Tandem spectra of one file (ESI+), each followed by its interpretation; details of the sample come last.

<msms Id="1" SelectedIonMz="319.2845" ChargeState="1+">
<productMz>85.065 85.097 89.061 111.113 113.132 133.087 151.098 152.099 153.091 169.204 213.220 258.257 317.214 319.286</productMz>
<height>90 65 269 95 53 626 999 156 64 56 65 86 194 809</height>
<label>"C5H9O+" "" "" "" "C8H17+" "" "C6H15O4+" "" "" "" "C14H29O+" "" "" "C18H39O4+ precursor"</label>
</msms>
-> Likely formula C18H38O4 ([M+H]+, ion C18H39O4+). Observed at 403 s.
Candidates for C18H38O4 [M+H]+, with the chance of each: Triethylene Glycol Monododecyl Ether, CCCCCCCCCCCCOCCOCCOCCO, p=0.30 | other, p=0.70

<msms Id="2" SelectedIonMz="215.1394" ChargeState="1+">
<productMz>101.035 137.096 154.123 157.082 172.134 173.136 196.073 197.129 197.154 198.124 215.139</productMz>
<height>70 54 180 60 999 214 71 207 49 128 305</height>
<label>"C3H5N2O2+" "C9H13O+ (loss of CH6N2O2)" "C9H16NO+ (loss of CH3NO2)" "" "C9H18NO2+ (loss of HNCO)" "" "" "C10H17N2O2+ (loss of H2O)" "" "" "C10H19N2O3+ precursor"</label>
</msms>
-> Likely formula C10H18N2O3 ([M+H]+, ion C10H19N2O3+). Observed at 154 s.
Candidates for C10H18N2O3 [M+H]+, with the chance of each: Dethiobiotin, CC1NC(=O)NC1CCCCCC(=O)O, p=0.38 | 2-[1-[(carbamoylamino)methyl]cyclohexyl]acetic acid, NC(=O)NCC1(CC(=O)O)CCCCC1, p=0.16 | other, p=0.46

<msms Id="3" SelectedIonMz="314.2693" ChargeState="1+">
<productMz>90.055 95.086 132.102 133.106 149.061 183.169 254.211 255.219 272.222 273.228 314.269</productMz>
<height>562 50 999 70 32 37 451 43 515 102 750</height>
<label>"C3H8NO2+" "C7H11+" "C6H14NO2+" "" "" "" "C15H28NO2+ (loss of C3H8O)" "" "C15H30NO3+ (loss of C3H6)" "" "C18H36NO3+ precursor"</label>
</msms>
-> Likely formula C18H35NO3 ([M+H]+, ion C18H36NO3+). Observed at 421 s.
Candidates for C18H35NO3 [M+H]+, with the chance of each: propan-2-yl 2-[dodecanoyl(methyl)amino]acetate, CCCCCCCCCCCC(=O)N(C)CC(=O)OC(C)C, p=0.16 | other, p=0.84

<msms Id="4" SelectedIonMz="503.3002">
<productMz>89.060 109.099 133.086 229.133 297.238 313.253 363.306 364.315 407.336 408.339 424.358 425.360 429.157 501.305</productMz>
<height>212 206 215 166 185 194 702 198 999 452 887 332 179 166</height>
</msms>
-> Not annotated. Observed at 362 s.

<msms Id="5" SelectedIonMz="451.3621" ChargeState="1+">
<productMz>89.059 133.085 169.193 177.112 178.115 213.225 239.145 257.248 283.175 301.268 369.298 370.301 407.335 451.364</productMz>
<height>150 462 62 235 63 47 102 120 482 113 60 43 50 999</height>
<label>"" "" "" "" "" "" "" "C16H33O2+" "C12H27O7+" "" "C22H41O4+ (loss of C2H10O3)" "" "C22H47O6+ (loss of C2H4O)" "C24H51O7+ precursor"</label>
</msms>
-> Likely formula C24H50O7 ([M+H]+, ion C24H51O7+). Observed at 400 s.
Candidates for C24H50O7 [M+H]+, with the chance of each: Hexaethylene glycol monododecyl ether, CCCCCCCCCCCCOCCOCCOCCOCCOCCOCCO, p=0.46 | other, p=0.54

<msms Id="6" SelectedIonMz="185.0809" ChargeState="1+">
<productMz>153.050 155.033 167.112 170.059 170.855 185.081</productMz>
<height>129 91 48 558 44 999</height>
<label>"" "C7H7O4+ (loss of C2H6)" "" "" "" "C9H13O4+ precursor"</label>
</msms>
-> Likely formula C9H12O4 ([M+H]+, ion C9H13O4+). Observed at 160 s.

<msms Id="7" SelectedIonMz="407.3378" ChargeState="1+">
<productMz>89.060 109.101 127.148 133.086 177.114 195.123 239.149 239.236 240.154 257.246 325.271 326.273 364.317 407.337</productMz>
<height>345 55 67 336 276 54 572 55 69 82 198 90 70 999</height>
<label>"" "" "C9H19+" "" "" "C8H19O5+" "C10H23O6+" "" "" "" "" "" "" "C22H47O6+ precursor"</label>
</msms>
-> C22H46O6, [M+H]+: Laureth-5 or an isomer (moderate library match). CCCCCCCCCCCCOCCOCCOCCOCCOCCO Branching and double-bond position are not determined by this spectrum. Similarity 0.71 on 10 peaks. Observed at 402 s.

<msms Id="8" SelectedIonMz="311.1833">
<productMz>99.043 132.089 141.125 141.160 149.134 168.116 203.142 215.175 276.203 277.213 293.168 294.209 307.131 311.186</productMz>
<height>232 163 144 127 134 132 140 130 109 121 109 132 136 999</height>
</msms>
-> No annotation. Observed at 281 s.

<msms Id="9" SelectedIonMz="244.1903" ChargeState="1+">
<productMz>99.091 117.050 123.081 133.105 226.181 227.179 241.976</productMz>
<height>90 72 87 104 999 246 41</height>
<label>"" "" "C8H11O+" "" "C13H24NO2+ (loss of H2O)" "" ""</label>
</msms>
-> Ion formula C13H26NO3+; adduct and structure open. Observed at 244 s.

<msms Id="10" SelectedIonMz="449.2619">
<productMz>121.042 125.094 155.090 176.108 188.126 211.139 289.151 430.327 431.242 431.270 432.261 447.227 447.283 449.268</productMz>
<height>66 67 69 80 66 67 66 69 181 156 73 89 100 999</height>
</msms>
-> Unassigned. Observed at 288 s.

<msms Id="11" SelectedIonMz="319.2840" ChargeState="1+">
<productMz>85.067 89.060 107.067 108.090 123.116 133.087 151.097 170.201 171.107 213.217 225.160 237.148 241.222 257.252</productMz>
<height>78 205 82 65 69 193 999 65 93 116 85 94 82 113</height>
<label>"" "" "" "" "" "" "C6H15O4+" "" "" "" "" "" "" ""</label>
</msms>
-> Likely formula C18H38O4 ([M+H]+, ion C18H39O4+). Observed at 352 s.
Candidates for C18H38O4 [M+H]+, with the chance of each: Triethylene Glycol Monododecyl Ether, CCCCCCCCCCCCOCCOCCOCCO, p=0.20 | other, p=0.80

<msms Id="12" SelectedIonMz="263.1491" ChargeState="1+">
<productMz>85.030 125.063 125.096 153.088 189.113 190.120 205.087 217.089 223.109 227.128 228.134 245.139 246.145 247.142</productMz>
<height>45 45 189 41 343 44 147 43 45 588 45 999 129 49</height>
<label>"" "" "C8H13O+" "" "C9H17O4+ (loss of C3H6O2)" "" "" "" "" "C12H19O4+ (loss of 2 H2O)" "" "C12H21O5+ (loss of H2O)" "" ""</label>
</msms>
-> Likely formula C12H22O6 ([M+H]+, ion C12H23O6+). Observed at 180 s.

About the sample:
Species: Homo sapiens
Mass spectrometer: maXis
Study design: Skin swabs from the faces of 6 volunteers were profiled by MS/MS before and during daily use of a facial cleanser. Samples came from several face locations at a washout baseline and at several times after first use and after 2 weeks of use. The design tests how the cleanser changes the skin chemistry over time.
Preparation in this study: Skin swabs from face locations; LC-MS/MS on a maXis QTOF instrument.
This injection: time: day 14, 24 hours after use; treatment: Colgate facial cleanser; material: facial skin swab
Project: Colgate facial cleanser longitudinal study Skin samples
